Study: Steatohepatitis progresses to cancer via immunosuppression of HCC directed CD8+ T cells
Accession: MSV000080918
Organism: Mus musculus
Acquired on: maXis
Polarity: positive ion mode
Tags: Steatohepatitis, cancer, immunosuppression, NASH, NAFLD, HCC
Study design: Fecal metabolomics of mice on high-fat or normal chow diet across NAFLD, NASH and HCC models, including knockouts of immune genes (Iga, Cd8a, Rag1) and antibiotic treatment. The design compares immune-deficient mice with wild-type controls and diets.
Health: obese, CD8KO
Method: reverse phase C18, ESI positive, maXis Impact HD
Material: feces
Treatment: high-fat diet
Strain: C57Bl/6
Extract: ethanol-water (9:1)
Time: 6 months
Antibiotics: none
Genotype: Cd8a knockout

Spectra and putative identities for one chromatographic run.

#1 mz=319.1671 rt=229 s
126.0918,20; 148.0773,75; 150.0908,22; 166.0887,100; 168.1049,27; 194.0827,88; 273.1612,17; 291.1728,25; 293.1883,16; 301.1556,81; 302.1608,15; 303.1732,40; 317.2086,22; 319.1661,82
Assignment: Ion C17H23N2O4+, likely [M+H]+ of C17H22N2O4; structure open. Confidence 0.90.
Peak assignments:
  126.0918 = C7H12NO+
  148.0773 = C9H10NO+
  150.0908 = C9H12NO+
  166.0887 = C9H12NO2+
  194.0827 = C10H12NO3+
  273.1612 = C16H21N2O2+
  291.1728 = C16H23N2O3+
  301.1556 = C17H21N2O3+
  319.1661 = precursor

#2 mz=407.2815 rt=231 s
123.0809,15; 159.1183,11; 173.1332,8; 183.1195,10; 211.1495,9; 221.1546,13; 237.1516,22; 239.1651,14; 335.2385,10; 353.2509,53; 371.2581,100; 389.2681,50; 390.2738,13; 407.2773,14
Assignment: Composition C24H39O5+; not identified further. Likely class: Steroids and steroid derivatives. Confidence 1.00.
Peak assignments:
  123.0809 = C8H11O+
  159.1183 = C12H15+
  173.1332 = C13H17+
  183.1195 = C14H15+
  211.1495 = C16H19+
  221.1546 = C14H21O2+
  237.1516 = C14H21O3+
  239.1651 = C14H23O3+
  335.2385 = C24H31O+
  353.2509 = C24H33O2+
  371.2581 = C24H35O3+
  389.2681 = C24H37O4+
  407.2773 = precursor

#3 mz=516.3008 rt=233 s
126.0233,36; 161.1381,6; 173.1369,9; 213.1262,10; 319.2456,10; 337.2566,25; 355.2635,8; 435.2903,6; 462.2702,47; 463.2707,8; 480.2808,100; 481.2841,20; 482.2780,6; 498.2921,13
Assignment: Tentative: taurohyocholic acid (C26H45NO7S, [M+H]+), CC(CCC(=O)NCCS(=O)(=O)O)C1CCC2C3C(O)C(O)C4CC(O)CCC4(C)C3CCC12C, or a close isomer. Alternative with the same formula: Taurocholic acid (CC(CCC(O)=NCCS(=O)(=O)O)C1CCC2C3C(O)CC4CC(O)CCC4(C)C3CC(O)C12C). Compound class: Steroids and steroid derivatives.
Peak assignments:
  126.0233 = C2H8NO3S+
  355.2635 = C24H35O2+
  462.2702 = C26H40NO4S+
  480.2808 = C26H42NO5S+
  498.2921 = C26H44NO6S+

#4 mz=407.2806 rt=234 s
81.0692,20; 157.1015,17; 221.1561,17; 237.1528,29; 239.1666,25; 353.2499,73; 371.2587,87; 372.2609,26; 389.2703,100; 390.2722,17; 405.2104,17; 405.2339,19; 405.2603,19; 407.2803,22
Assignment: Composition C24H39O5+; not identified further. Likely class: Steroids and steroid derivatives. Confidence 0.99.
Peak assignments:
  81.0692 = C6H9+
  157.1015 = C12H13+
  221.1561 = C14H21O2+
  239.1666 = C14H23O3+
  353.2499 = C24H33O2+
  371.2587 = C24H35O3+
  389.2703 = C24H37O4+
  407.2803 = precursor

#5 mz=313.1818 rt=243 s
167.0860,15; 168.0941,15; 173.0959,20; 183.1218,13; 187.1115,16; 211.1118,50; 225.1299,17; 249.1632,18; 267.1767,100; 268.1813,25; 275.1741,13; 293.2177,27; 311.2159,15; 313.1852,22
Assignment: Composition C20H25O3+; not identified further. Confidence 0.96.
Peak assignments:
  167.0860 = C13H11+
  173.0959 = C12H13O+
  187.1115 = C13H15O+
  211.1118 = C15H15O+
  225.1299 = C16H17O+
  249.1632 = C19H21+
  267.1767 = C19H23O+
  313.1852 = precursor

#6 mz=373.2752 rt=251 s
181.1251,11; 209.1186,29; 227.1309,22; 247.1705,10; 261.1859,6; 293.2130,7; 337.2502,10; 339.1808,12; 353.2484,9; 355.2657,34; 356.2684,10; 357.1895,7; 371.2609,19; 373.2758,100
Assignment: Composition C24H37O3+; not identified further. Likely class: Steroids and steroid derivatives. Confidence 0.95.
Peak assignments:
  209.1186 = C12H17O3+
  247.1705 = C16H23O2+
  261.1859 = C17H25O2+
  293.2130 = C18H29O3+
  355.2657 = C24H35O2+
  373.2758 = precursor

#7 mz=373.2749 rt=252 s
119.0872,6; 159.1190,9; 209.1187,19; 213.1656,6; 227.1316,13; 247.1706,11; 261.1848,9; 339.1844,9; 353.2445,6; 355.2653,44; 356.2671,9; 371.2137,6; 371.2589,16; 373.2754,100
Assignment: Composition C24H37O3+; not identified further. Likely class: Steroids and steroid derivatives. Confidence 0.94.
Peak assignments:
  119.0872 = C9H11+
  159.1190 = C12H15+
  209.1187 = C12H17O3+
  213.1656 = C16H21+
  247.1706 = C16H23O2+
  261.1848 = C17H25O2+
  355.2653 = C24H35O2+
  373.2754 = precursor

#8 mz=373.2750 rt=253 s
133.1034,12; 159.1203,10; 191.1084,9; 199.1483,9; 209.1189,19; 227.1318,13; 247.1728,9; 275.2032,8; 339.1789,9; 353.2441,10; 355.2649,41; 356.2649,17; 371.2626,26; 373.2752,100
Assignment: Composition C24H37O3+; not identified further. Likely class: Steroids and steroid derivatives. Confidence 0.97.
Peak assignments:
  133.1034 = C10H13+
  191.1084 = C12H15O2+
  199.1483 = C15H19+
  209.1189 = C12H17O3+
  247.1728 = C16H23O2+
  275.2032 = C18H27O2+
  355.2649 = C24H35O2+
  373.2752 = precursor

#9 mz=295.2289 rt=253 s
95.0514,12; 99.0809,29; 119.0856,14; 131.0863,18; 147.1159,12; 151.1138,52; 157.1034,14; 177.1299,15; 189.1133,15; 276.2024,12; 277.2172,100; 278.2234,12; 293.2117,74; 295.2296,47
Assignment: Composition C18H31O3+; not identified further. Confidence 1.00.
Peak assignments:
  99.0809 = C6H11O+
  119.0856 = C9H11+
  131.0863 = C10H11+
  151.1138 = C10H15O+
  157.1034 = C12H13+
  177.1299 = C12H17O+
  277.2172 = C18H29O2+
  295.2296 = precursor

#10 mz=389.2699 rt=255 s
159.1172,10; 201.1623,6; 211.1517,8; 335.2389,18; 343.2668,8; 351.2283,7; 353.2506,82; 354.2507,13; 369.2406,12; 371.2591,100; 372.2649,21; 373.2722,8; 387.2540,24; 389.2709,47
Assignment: Composition C24H37O4+; not identified further. Likely class: Steroids and steroid derivatives. Confidence 1.00.
Peak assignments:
  159.1172 = C12H15+
  335.2389 = C24H31O+
  343.2668 = C23H35O2+
  353.2506 = C24H33O2+
  371.2591 = C24H35O3+
  389.2709 = precursor

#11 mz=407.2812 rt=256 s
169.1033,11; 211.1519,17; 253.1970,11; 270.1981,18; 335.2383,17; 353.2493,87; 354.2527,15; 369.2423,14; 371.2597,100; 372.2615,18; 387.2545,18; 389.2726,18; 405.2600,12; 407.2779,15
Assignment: Composition C24H39O5+; not identified further. Likely class: Steroids and steroid derivatives. Confidence 1.00.
Peak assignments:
  169.1033 = C13H13+
  335.2383 = C24H31O+
  353.2493 = C24H33O2+
  371.2597 = C24H35O3+
  389.2726 = C24H37O4+
  407.2779 = precursor

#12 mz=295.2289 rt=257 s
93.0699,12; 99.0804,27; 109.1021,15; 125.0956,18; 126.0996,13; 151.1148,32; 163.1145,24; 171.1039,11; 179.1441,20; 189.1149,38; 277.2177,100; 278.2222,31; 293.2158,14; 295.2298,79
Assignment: Composition C18H31O3+; not identified further. Confidence 1.00.
Peak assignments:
  93.0699 = C7H9+
  99.0804 = C6H11O+
  109.1021 = C8H13+
  125.0956 = C8H13O+
  171.1039 = C9H15O3+
  179.1441 = C12H19O+
  277.2177 = C18H29O2+
  295.2298 = precursor

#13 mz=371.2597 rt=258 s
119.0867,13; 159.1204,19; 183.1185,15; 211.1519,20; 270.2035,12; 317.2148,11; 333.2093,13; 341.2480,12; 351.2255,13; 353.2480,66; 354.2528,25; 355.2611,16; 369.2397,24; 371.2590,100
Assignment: Composition C24H35O3+; not identified further. Possibly formed in the source. Confidence 0.98.
Peak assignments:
  119.0867 = C9H11+
  183.1185 = C14H15+
  317.2148 = C20H29O3+
  341.2480 = C23H33O2+
  353.2480 = C24H33O2+
  371.2590 = precursor

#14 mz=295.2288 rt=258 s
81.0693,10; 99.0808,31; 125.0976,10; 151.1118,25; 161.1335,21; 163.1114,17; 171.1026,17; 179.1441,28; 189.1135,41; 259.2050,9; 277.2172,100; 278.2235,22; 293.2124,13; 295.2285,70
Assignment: Composition C18H31O3+; not identified further. Confidence 1.00.
Peak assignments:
  81.0693 = C6H9+
  99.0808 = C6H11O+
  125.0976 = C8H13O+
  151.1118 = C10H15O+
  161.1335 = C12H17+
  163.1114 = C11H15O+
  171.1026 = C9H15O3+
  179.1441 = C12H19O+
  259.2050 = C18H27O+
  277.2172 = C18H29O2+
  295.2285 = precursor

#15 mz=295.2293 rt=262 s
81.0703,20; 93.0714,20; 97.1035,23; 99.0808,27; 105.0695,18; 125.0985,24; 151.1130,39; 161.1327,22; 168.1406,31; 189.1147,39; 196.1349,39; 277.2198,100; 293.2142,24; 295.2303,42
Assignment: Composition C18H31O3+; not identified further. Confidence 0.95.
Peak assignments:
  81.0703 = C6H9+
  93.0714 = C7H9+
  99.0808 = C6H11O+
  105.0695 = C8H9+
  151.1130 = C10H15O+
  161.1327 = C12H17+
  277.2198 = C18H29O2+
  295.2303 = precursor

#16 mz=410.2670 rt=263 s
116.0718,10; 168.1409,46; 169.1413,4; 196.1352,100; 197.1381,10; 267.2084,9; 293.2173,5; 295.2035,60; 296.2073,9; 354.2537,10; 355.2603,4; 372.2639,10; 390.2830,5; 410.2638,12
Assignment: Ion C21H36N3O5+, likely [M+H]+ of C21H35N3O5; structure open. Likely class: Carboxylic acids and derivatives. Confidence 0.96.
Peak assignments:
  116.0718 = C5H10NO2+
  168.1409 = C10H18NO+
  196.1352 = C11H18NO2+
  267.2084 = C15H27N2O2+
  295.2035 = C16H27N2O3+
  355.2603 = C19H35N2O4+
  410.2638 = precursor

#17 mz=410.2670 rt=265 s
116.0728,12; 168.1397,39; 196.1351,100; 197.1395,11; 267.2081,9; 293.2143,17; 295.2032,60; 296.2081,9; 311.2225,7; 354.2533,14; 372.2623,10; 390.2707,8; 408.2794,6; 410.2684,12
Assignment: Ion C21H36N3O5+, likely [M+H]+ of C21H35N3O5; structure open. Likely class: Carboxylic acids and derivatives. Confidence 0.95.
Peak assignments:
  116.0728 = C5H10NO2+
  168.1397 = C10H18NO+
  196.1351 = C11H18NO2+
  267.2081 = C15H27N2O2+
  293.2143 = C18H29O3+
  295.2032 = C16H27N2O3+
  311.2225 = C18H31O4+
  410.2684 = precursor

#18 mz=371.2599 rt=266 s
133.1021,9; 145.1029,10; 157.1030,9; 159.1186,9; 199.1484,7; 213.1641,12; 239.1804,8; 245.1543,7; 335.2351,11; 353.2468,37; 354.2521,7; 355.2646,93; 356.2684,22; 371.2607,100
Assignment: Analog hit: cholic acid | CC(CCC(=O)O)C1CCC2C3C(O)CC4CC(O)CCC4(C)C3CC(O)C12C | [M+H-2H2O]+ | delta -2.0157 | -H2. That gives C24H35O3+. The formula is firmer than the structure.
Peak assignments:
  133.1021 = C10H13+
  145.1029 = C11H13+
  157.1030 = C12H13+
  159.1186 = C12H15+
  199.1484 = C15H19+
  213.1641 = C16H21+
  239.1804 = C18H23+
  245.1543 = C16H21O2+
  353.2468 = C24H33O2+
  371.2607 = precursor

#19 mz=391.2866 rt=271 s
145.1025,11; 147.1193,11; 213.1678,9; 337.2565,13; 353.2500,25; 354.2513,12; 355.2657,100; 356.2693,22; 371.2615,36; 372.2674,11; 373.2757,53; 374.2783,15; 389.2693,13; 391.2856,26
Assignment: Composition C24H39O4+; not identified further. Likely class: Steroids and steroid derivatives. Confidence 1.00.
Peak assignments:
  145.1025 = C11H13+
  337.2565 = C24H33O+
  355.2657 = C24H35O2+
  373.2757 = C24H37O3+
  391.2856 = precursor

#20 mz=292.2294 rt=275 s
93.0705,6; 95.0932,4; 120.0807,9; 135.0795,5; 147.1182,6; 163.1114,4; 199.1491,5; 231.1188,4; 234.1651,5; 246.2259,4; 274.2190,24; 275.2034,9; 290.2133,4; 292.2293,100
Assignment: Composition C18H30NO2+; not identified further. Confidence 0.96.
Peak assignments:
  93.0705 = C7H9+
  120.0807 = C8H10N+
  147.1182 = C11H15+
  163.1114 = C11H15O+
  199.1491 = C15H19+
  274.2190 = C18H28NO+
  275.2034 = C18H27O2+
  292.2293 = precursor
Candidates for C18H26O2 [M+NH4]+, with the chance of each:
  Nandrolone, CC12CCC3C4CCC(=O)C=C4CCC3C1CCC2O, p=0.30
  CC12CCC3C(CCC45CC34CCC5=O)C1CCC2O, p=0.05
  other, p=0.65

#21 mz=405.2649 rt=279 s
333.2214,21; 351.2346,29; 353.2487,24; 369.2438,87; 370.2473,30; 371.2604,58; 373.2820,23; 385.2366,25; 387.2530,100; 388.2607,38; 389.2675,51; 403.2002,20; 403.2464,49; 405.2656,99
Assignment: Precursor ion composition C24H37O5+; no structure assigned.
Peak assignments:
  333.2214 = C24H29O+
  351.2346 = C24H31O2+
  369.2438 = C24H33O3+
  387.2530 = C24H35O4+
  405.2656 = precursor

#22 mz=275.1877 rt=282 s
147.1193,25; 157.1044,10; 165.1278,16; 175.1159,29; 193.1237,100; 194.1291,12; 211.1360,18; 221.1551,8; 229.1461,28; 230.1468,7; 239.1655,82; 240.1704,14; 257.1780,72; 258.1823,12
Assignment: Ion C14H27O5+, likely [M+H]+ of C14H26O5; structure open. Confidence 0.96.
Peak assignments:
  165.1278 = C11H17O+
  193.1237 = C12H17O2+
  211.1360 = C12H19O3+
  221.1551 = C14H21O2+
  229.1461 = C12H21O4+
  239.1655 = C14H23O3+
  257.1780 = C14H25O4+
Candidates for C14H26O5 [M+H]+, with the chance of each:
  12-ethoxy-3-hydroxy-12-oxododecanoic acid, CCOC(=O)CCCCCCCCC(O)CC(=O)O, p=0.21
  CCOC(=O)CC(O)CCCCCCCCC(=O)O (in silico), p=0.13
  other, p=0.66

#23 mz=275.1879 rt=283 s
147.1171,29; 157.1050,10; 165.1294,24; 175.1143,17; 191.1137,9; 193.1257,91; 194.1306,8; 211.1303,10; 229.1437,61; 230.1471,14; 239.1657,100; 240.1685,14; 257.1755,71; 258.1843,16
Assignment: Ion C14H27O5+, likely [M+H]+ of C14H26O5; structure open. Confidence 0.96.
Peak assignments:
  147.1171 = C11H15+
  165.1294 = C11H17O+
  175.1143 = C12H15O+
  229.1437 = C12H21O4+
  239.1657 = C14H23O3+
  257.1755 = C14H25O4+
Candidates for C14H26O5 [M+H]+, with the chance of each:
  12-ethoxy-3-hydroxy-12-oxododecanoic acid, CCOC(=O)CCCCCCCCC(O)CC(=O)O, p=0.21
  CCOC(=O)CC(O)CCCCCCCCC(=O)O (in silico), p=0.13
  other, p=0.66

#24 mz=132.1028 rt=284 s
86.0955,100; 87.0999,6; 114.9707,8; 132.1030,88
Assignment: Ion C6H14NO2+, likely [M+H]+ of C6H13NO2; structure open. Likely class: Carboxylic acids and derivatives. Confidence 0.96.
Peak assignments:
  86.0955 = C5H12N+
  132.1030 = precursor
Candidates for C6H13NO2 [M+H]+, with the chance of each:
  Isoleucine, CCC(C)C(N)C(=O)O, p=0.30
  Leucine, CC(C)CC(N)C(=O)O, p=0.05
  other, p=0.65

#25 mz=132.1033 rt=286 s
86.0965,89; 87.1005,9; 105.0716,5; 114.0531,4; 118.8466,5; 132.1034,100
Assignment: Ion C6H14NO2+, likely [M+H]+ of C6H13NO2; structure open. Likely class: Carboxylic acids and derivatives. Confidence 0.94.
Peak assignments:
  86.0965 = C5H12N+
  132.1034 = precursor
Candidates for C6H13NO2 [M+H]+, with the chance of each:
  Leucine, CC(C)CC(N)C(=O)O, p=0.34
  other, p=0.66

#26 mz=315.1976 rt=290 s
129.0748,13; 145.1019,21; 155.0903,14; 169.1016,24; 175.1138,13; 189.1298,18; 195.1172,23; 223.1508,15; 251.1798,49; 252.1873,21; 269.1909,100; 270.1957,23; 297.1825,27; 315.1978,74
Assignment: Composition C20H27O3+; not identified further. Confidence 1.00.
Peak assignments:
  145.1019 = C11H13+
  169.1016 = C13H13+
  175.1138 = C12H15O+
  189.1298 = C13H17O+
  195.1172 = C15H15+
  223.1508 = C17H19+
  251.1798 = C19H23+
  269.1909 = C19H25O+
  315.1978 = precursor
Candidates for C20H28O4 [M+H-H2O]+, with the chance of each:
  CC(C)(O)c1ccc2c(c1)C(O)CC1C(C)(C(=O)O)CCCC21C, p=0.30
  other, p=0.70

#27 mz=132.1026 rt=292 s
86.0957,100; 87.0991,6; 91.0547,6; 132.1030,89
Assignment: Ion C6H14NO2+, likely [M+H]+ of C6H13NO2; structure open. Likely class: Carboxylic acids and derivatives. Confidence 0.99.
Peak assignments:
  86.0957 = C5H12N+
  132.1030 = precursor
Candidates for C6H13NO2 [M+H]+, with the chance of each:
  2-(propylamino)propanoic acid, CCCNC(C)C(=O)O, p=0.07
  Leucine, CC(C)CC(N)C(=O)O, p=0.07
  other, p=0.86

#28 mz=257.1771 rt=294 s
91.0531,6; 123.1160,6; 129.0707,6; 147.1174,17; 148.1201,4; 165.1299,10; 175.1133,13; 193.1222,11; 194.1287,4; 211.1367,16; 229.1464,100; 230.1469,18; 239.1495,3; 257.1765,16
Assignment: Ion C14H25O4+, likely [M+H]+ of C14H24O4; structure open. Confidence 0.92.
Peak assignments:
  123.1160 = C9H15+
  129.0707 = C10H9+
  147.1174 = C11H15+
  165.1299 = C11H17O+
  175.1133 = C12H15O+
  193.1222 = C12H17O2+
  229.1464 = C12H21O4+
  257.1765 = precursor
Candidates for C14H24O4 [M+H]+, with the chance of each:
  CCOC(=O)CCCCCCCC1CCC(=O)O1 (in silico), p=0.19
  other, p=0.81

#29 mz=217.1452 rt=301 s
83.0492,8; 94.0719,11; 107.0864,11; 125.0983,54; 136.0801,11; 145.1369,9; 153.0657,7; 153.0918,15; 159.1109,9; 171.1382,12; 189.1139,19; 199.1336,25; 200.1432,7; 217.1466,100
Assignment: Composition C11H21O4+; not identified further. Confidence 0.92.
Peak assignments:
  83.0492 = C5H7O+
  107.0864 = C8H11+
  125.0983 = C8H13O+
  153.0918 = C9H13O2+
  171.1382 = C10H19O2+
  189.1139 = C9H17O4+
  199.1336 = C11H19O3+
  217.1466 = precursor

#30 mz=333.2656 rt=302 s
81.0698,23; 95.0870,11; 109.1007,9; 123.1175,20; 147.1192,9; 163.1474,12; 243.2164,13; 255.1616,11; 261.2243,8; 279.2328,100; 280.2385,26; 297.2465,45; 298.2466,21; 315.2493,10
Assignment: Ion C18H37O5+, likely [M+H]+ of C18H36O5; structure open. Likely class: Fatty Acyls. Confidence 0.92.
Peak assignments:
  81.0698 = C6H9+
  95.0870 = C7H11+
  109.1007 = C8H13+
  123.1175 = C9H15+
  147.1192 = C11H15+
  261.2243 = C18H29O+
  279.2328 = C18H31O2+
  297.2465 = C18H33O3+

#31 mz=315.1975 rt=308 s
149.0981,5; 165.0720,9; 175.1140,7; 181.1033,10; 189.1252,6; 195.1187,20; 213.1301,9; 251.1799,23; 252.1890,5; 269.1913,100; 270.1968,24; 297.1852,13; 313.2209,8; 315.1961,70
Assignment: Composition C20H27O3+; not identified further. Likely class: Prenol lipids. Confidence 1.00.
Peak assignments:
  149.0981 = C10H13O+
  165.0720 = C13H9+
  175.1140 = C12H15O+
  181.1033 = C14H13+
  195.1187 = C15H15+
  213.1301 = C15H17O+
  251.1799 = C19H23+
  269.1913 = C19H25O+
  297.1852 = C20H25O2+
  315.1961 = precursor

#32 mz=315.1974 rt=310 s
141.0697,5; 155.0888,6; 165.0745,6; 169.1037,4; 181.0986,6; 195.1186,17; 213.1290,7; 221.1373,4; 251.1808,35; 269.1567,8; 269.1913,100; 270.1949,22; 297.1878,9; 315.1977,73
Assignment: Composition C20H27O3+; not identified further. Likely class: Prenol lipids. Confidence 1.00.
Peak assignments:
  141.0697 = C11H9+
  169.1037 = C13H13+
  195.1186 = C15H15+
  213.1290 = C15H17O+
  251.1808 = C19H23+
  269.1567 = C18H21O2+
  269.1913 = C19H25O+
  297.1878 = C20H25O2+
  315.1977 = precursor

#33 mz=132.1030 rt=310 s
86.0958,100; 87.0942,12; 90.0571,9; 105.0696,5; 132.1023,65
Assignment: Ion C6H14NO2+, likely [M+H]+ of C6H13NO2; structure open. Likely class: Carboxylic acids and derivatives. Confidence 0.94.
Peak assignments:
  86.0958 = C5H12N+
  132.1023 = precursor
Candidates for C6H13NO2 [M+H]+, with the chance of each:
  Isoleucine, CCC(C)C(N)C(=O)O, p=0.30
  Leucine, CC(C)CC(N)C(=O)O, p=0.04
  other, p=0.66
